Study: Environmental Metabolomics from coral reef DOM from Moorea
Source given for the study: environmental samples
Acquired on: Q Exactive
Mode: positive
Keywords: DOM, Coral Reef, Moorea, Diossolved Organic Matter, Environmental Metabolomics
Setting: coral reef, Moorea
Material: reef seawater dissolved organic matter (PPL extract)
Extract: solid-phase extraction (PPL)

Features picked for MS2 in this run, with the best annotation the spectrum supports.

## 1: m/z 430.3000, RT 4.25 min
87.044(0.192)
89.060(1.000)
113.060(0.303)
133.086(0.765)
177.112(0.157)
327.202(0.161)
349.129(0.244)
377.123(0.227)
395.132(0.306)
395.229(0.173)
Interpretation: Fragments: 327.202 C14H31O8+, 177.112 C8H17O4+, 133.086 C6H13O3+, 113.060 C6H9O2+, 89.060 C4H9O2+, 87.044 C4H7O2+. C19H44NO9+; most likely C19H40O9 as [M+NH4]+. No structure assigned. Likely class: Organooxygen compounds. Estimated probability 0.93.

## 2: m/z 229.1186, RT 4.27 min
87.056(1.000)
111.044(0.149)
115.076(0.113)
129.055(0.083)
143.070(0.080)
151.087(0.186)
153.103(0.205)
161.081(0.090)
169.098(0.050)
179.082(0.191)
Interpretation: Composition C10H17N2O4+; not identified further. Estimated probability 1.00.

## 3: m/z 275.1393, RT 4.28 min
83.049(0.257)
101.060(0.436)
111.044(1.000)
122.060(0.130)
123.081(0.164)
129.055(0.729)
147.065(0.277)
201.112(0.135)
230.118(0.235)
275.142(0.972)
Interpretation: No annotation.

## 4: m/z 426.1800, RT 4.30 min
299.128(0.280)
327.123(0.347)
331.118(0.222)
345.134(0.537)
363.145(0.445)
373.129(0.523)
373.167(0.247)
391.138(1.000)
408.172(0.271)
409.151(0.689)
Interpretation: No annotation.

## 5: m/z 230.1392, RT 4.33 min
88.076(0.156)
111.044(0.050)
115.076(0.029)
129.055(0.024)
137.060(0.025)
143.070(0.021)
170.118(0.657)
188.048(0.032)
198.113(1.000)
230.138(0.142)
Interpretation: Fragments: 198.113 C10H16NO3+, 170.118 C9H16NO2+, 88.076 C4H10NO+. Composition C11H20NO4+; not identified further. Estimated probability 1.00.

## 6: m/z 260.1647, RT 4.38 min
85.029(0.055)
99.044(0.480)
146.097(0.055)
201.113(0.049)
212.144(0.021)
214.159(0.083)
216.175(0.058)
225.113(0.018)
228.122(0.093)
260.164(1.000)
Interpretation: Composition C16H22NO2+; not identified further. Estimated probability 0.99.

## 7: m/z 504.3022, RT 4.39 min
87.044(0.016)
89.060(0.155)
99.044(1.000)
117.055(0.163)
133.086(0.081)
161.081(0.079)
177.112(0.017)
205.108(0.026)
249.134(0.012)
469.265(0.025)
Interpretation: Fragment formulas: 133.086 C6H13O3+, 117.055 C5H9O3+, 99.044 C5H7O2+, 89.060 C4H9O2+. C21H46NO12+; most likely C21H42O12 as [M+NH4]+. No structure assigned. Likely class: Carboxylic acids and derivatives. Estimated probability 0.94.
Ranked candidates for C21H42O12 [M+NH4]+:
O=C(O)CCOCCOCCOCCOCCOCCOCCOCCOCCOCCO: 26%
O=C(CCOCCOCCOCCOCCOCCOCCOCCOCCO)OCCO (in silico): 7%
not listed: 67%

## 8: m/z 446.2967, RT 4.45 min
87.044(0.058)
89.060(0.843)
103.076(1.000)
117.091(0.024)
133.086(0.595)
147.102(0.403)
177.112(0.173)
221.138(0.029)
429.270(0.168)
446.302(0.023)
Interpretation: C19H44NO10+; most likely C19H40O10 as [M+NH4]+. No structure assigned. Likely class: Organooxygen compounds. Estimated probability 0.99.
Ranked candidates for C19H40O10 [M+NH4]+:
nonaethylene glycol monomethyl ether, COCCOCCOCCOCCOCCOCCOCCOCCOCCO: 50%
not listed: 50%

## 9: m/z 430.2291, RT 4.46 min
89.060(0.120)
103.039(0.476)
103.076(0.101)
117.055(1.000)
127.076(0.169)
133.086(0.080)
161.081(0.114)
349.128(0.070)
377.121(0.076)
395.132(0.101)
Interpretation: C17H36NO11+; most likely C17H32O11 as [M+NH4]+. No structure assigned. Estimated probability 0.99.
Ranked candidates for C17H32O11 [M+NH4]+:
COC(=O)COCCOCCOCCOCCOCCOCCOCC(=O)O: 44%
not listed: 56%

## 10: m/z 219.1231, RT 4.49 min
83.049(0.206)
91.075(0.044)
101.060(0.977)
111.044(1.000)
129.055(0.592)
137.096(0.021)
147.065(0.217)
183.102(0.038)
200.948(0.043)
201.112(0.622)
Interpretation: C10H19O5+; most likely C10H18O5 as [M+H]+. No structure assigned. Estimated probability 0.97.

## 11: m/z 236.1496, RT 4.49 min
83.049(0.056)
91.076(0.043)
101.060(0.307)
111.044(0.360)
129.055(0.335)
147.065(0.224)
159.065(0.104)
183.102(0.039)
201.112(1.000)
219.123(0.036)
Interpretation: Fragment formulas: 201.112 C10H17O4+, 129.055 C6H9O3+, 111.044 C6H7O2+, 101.060 C5H9O2+. C10H22NO5+; most likely C10H18O5 as [M+NH4]+. No structure assigned. Estimated probability 0.97.
Ranked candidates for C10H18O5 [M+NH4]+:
6-(3-hydroxybutoxy)-6-oxohexanoic acid, CC(O)CCOC(=O)CCCCC(=O)O: 10%
6-(2-hydroxybutoxy)-6-oxohexanoic acid, CCC(O)COC(=O)CCCCC(=O)O: 10%
AA-BD linear, O=C(O)CCCCC(=O)OCCCCO: 4%
not listed: 76%

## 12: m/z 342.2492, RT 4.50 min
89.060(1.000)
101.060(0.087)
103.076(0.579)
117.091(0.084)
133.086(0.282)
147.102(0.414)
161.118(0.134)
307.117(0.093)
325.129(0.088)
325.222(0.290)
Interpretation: C15H36NO7+; most likely C15H32O7 as [M+NH4]+. No structure assigned. Likely class: Organooxygen compounds. Estimated probability 0.93.

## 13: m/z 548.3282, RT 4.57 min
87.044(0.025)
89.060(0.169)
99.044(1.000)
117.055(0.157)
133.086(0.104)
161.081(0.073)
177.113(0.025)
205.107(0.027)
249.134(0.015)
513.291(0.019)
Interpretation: Fragments: 133.086 C6H13O3+, 117.055 C5H9O3+, 99.044 C5H7O2+, 89.060 C4H9O2+. C23H50NO13+; most likely C23H46O13 as [M+NH4]+. No structure assigned. Estimated probability 0.96.
Ranked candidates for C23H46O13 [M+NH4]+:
O=C(O)CCOCCOCCOCCOCCOCCOCCOCCOCCOCCOCCO: 13%
O=C(CCOCCOCCOCCOCCOCCOCCOCCOCCOCCO)OCCO (in silico): 8%
not listed: 79%

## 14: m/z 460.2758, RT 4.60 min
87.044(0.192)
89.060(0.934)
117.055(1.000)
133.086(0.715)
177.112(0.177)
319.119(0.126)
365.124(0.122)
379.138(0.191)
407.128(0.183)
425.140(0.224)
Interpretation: Fragment formulas: 133.086 C6H13O3+, 117.055 C5H9O3+, 89.060 C4H9O2+. C19H42NO11+; most likely C19H38O11 as [M+NH4]+. No structure assigned. Likely class: Carboxylic acids and derivatives. Estimated probability 0.97.
Ranked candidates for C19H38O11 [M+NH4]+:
COC(=O)COCCOCCOCCOCCOCCOCCOCCOCCO: 23%
O=C(O)CCOCCOCCOCCOCCOCCOCCOCCOCCO: 7%
not listed: 70%

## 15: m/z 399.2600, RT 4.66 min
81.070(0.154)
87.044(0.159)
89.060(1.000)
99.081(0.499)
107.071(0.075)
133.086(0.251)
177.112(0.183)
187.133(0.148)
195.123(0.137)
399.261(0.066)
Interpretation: Fragment formulas: 177.112 C8H17O4+, 133.086 C6H13O3+, 99.081 C6H11O+, 89.060 C4H9O2+, 87.044 C4H7O2+, 81.070 C6H9+. C18H39O9+; most likely C18H38O9 as [M+H]+. No structure assigned. Estimated probability 0.93.

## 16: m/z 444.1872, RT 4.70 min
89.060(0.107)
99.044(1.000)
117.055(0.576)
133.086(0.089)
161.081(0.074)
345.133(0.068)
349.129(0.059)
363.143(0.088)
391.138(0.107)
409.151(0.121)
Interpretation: Peaks explained: 117.055 C5H9O3+, 99.044 C5H7O2+. C20H30NO10+; most likely C20H26O10 as [M+NH4]+. No structure assigned. Estimated probability 0.96.

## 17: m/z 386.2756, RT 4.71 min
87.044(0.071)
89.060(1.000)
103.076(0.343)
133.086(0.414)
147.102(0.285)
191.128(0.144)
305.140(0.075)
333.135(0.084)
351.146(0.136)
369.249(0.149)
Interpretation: Assigned ions: 133.086 C6H13O3+, 103.076 C5H11O2+, 89.060 C4H9O2+. C17H40NO8+; most likely C17H36O8 as [M+NH4]+. No structure assigned. Likely class: Organooxygen compounds. Estimated probability 0.93.

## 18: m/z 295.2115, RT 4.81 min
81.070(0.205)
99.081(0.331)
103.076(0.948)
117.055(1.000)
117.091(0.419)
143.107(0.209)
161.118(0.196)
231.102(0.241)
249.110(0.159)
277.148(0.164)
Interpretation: C14H31O6+; most likely C14H30O6 as [M+H]+. No structure assigned. Estimated probability 0.92.

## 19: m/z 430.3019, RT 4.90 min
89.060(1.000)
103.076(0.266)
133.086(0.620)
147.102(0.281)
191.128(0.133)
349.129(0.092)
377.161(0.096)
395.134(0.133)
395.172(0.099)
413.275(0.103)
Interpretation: Fragments: 413.275 C19H41O9+, 191.128 C9H19O4+, 147.102 C7H15O3+, 133.086 C6H13O3+, 103.076 C5H11O2+, 89.060 C4H9O2+. C19H44NO9+; most likely C19H40O9 as [M+NH4]+. No structure assigned. Likely class: Organooxygen compounds. Estimated probability 0.99.

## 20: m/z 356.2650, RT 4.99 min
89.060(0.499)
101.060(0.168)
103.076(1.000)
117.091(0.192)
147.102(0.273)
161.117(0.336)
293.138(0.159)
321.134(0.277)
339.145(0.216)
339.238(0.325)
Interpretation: C16H38NO7+; most likely C16H34O7 as [M+NH4]+. No structure assigned. Likely class: Organooxygen compounds. Estimated probability 0.92.
Ranked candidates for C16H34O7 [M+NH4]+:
OCCCOCCCOCCCOCCCOCCOCCO (in silico): 7%
CC(O)COC(C)COC(C)COC(C)COCCOCCO: 4%
not listed: 89%

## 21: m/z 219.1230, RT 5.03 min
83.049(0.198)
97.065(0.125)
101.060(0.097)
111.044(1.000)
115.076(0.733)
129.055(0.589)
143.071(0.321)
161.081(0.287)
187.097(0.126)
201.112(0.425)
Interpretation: C10H19O5+; most likely C10H18O5 as [M+H]+. No structure assigned. Estimated probability 0.99.
Ranked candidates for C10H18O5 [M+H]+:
6-O-(3-hydroxypropyl) 1-O-methyl hexanedioate, COC(=O)CCCCC(=O)OCCCO: 13%
7-(3-hydroxypropoxy)-7-oxoheptanoic acid, O=C(O)CCCCCC(=O)OCCCO (in silico): 10%
7-(2-methoxyethoxy)-7-oxoheptanoic acid, COCCOC(=O)CCCCCC(=O)O: 4%
not listed: 73%

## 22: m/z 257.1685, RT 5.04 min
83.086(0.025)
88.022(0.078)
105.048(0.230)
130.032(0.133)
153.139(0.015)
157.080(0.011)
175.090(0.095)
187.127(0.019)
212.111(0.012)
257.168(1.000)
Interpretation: Ion C13H25N2OS+; neutral C13H24N2OS, RDBE 3; structure open.

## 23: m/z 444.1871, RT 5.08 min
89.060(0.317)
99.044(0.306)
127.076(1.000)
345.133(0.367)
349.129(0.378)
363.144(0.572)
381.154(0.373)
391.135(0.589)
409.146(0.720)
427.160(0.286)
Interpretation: Main product ions: 381.154 C19H25O8+, 363.144 C19H23O7+, 349.129 C18H21O7+, 345.133 C19H21O6+, 127.076 C7H11O2+, 89.060 C4H9O2+. C20H30NO10+; most likely C20H26O10 as [M+NH4]+. No structure assigned. Estimated probability 0.97.

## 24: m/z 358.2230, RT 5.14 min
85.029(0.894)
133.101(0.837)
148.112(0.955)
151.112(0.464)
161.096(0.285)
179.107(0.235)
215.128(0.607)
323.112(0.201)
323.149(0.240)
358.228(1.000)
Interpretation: Level 3: CAR 11:2;O2 | C18H31NO6 | [M+H]+.

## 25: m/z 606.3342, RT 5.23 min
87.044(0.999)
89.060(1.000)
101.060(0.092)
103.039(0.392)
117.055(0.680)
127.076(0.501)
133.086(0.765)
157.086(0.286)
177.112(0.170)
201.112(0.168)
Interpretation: Main product ions: 133.086 C6H13O3+, 117.055 C5H9O3+, 89.060 C4H9O2+, 87.044 C4H7O2+. C25H52NO15+; most likely C25H48O15 as [M+NH4]+. No structure assigned. Estimated probability 0.93.

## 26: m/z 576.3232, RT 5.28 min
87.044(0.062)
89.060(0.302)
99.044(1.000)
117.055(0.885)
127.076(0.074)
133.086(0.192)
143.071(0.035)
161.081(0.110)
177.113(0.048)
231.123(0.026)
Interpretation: Fragment formulas: 117.055 C5H9O3+, 99.044 C5H7O2+, 89.060 C4H9O2+. C24H50NO14+; most likely C24H46O14 as [M+NH4]+. No structure assigned. Likely class: Carboxylic acids and derivatives. Estimated probability 0.99.
Ranked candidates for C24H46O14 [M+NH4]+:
O=C(O)CCOCCOCCOCCOCCOCCOCCOCCOCCOCCOCCC(=O)O: 43%
O=C(CCOCCOCCC(=O)OCCOCCOCCOCCO)OCCOCCOCCOCCO (in silico): 3%
not listed: 54%

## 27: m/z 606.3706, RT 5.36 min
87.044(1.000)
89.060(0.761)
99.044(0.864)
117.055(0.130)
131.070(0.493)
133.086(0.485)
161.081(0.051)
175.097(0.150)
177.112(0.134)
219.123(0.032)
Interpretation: C26H56NO14+; most likely C26H52O14 as [M+NH4]+. No structure assigned. Likely class: Carboxylic acids and derivatives. Estimated probability 0.94.
Ranked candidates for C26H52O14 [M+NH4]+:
CC(=O)OCCOCCOCCOCCOCCOCCOCCOCCOCCOCCOCCOCCO (in silico): 23%
not listed: 77%

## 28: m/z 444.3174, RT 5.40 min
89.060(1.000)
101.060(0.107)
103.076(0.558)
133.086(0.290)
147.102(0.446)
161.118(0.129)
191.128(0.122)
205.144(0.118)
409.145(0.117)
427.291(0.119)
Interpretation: C20H46NO9+; most likely C20H42O9 as [M+NH4]+. No structure assigned. Likely class: Organooxygen compounds. Estimated probability 0.99.

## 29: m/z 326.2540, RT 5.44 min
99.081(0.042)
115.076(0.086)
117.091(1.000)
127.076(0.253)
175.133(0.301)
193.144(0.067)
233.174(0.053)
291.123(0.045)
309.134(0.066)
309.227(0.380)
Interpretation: C15H36NO6+; most likely C15H32O6 as [M+NH4]+. No structure assigned. Estimated probability 0.99.
Ranked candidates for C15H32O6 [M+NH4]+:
OCCCOCCCOCCCOCCCOCCCO: 14%
not listed: 86%

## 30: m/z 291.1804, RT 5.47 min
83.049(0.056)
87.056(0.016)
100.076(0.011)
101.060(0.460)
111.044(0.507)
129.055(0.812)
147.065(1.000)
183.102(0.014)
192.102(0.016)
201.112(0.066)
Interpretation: C14H27O6+; most likely C14H26O6 as [M+H]+. No structure assigned. Likely class: Fatty Acyls. Estimated probability 0.99.

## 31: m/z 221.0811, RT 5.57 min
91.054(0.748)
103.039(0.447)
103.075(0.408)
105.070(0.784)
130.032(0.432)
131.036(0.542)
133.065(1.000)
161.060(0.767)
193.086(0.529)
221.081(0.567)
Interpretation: Main product ions: 193.086 C11H13O3+, 161.060 C10H9O2+, 133.065 C9H9O+, 105.070 C8H9+, 103.039 C4H7O3+, 91.054 C7H7+. Composition C12H13O4+; not identified further. Estimated probability 1.00.

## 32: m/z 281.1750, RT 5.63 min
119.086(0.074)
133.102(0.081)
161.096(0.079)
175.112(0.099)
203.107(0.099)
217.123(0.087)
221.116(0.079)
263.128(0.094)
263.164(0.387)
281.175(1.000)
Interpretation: C16H25O4+; most likely C16H24O4 as [M+H]+. No structure assigned. Estimated probability 0.82.

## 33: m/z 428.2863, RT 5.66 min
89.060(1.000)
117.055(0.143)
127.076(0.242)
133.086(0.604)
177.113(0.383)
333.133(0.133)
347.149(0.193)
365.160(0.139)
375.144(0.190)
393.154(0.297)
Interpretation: C19H42NO9+; most likely C19H38O9 as [M+NH4]+. No structure assigned. Estimated probability 0.90.

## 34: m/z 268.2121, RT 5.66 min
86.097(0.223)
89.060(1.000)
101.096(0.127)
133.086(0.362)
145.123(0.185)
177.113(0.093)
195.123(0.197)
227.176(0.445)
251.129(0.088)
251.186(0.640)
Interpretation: Assigned ions: 251.186 C12H27O5+, 195.123 C8H19O5+, 133.086 C6H13O3+, 89.060 C4H9O2+. Composition C12H30NO5+; not identified further. Likely class: Organooxygen compounds. Estimated probability 1.00.

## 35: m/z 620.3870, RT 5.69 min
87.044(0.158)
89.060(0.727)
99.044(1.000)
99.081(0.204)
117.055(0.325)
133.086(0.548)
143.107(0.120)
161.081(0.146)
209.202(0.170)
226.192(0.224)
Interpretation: Main product ions: 99.044 C5H7O2+, 89.060 C4H9O2+. C27H58NO14+; most likely C27H54O14 as [M+NH4]+. No structure assigned. Estimated probability 0.96.

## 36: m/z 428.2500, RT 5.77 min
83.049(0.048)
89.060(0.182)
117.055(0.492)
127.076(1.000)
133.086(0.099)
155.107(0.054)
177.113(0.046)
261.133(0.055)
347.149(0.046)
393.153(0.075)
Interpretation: Peaks explained: 133.086 C6H13O3+, 127.076 C7H11O2+, 117.055 C5H9O3+, 89.060 C4H9O2+. C18H38NO10+; most likely C18H34O10 as [M+NH4]+. No structure assigned. Estimated probability 0.96.

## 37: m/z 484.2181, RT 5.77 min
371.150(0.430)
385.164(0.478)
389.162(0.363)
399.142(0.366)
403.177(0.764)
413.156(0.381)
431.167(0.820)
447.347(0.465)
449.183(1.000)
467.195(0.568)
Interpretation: C23H34NO10+; most likely C23H30O10 as [M+NH4]+. No structure assigned. Estimated probability 0.93.

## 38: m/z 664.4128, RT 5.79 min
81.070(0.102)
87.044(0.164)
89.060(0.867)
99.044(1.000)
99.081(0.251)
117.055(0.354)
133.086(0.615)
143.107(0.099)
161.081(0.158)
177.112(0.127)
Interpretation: C29H62NO15+; most likely C29H58O15 as [M+NH4]+. No structure assigned. Estimated probability 0.96.
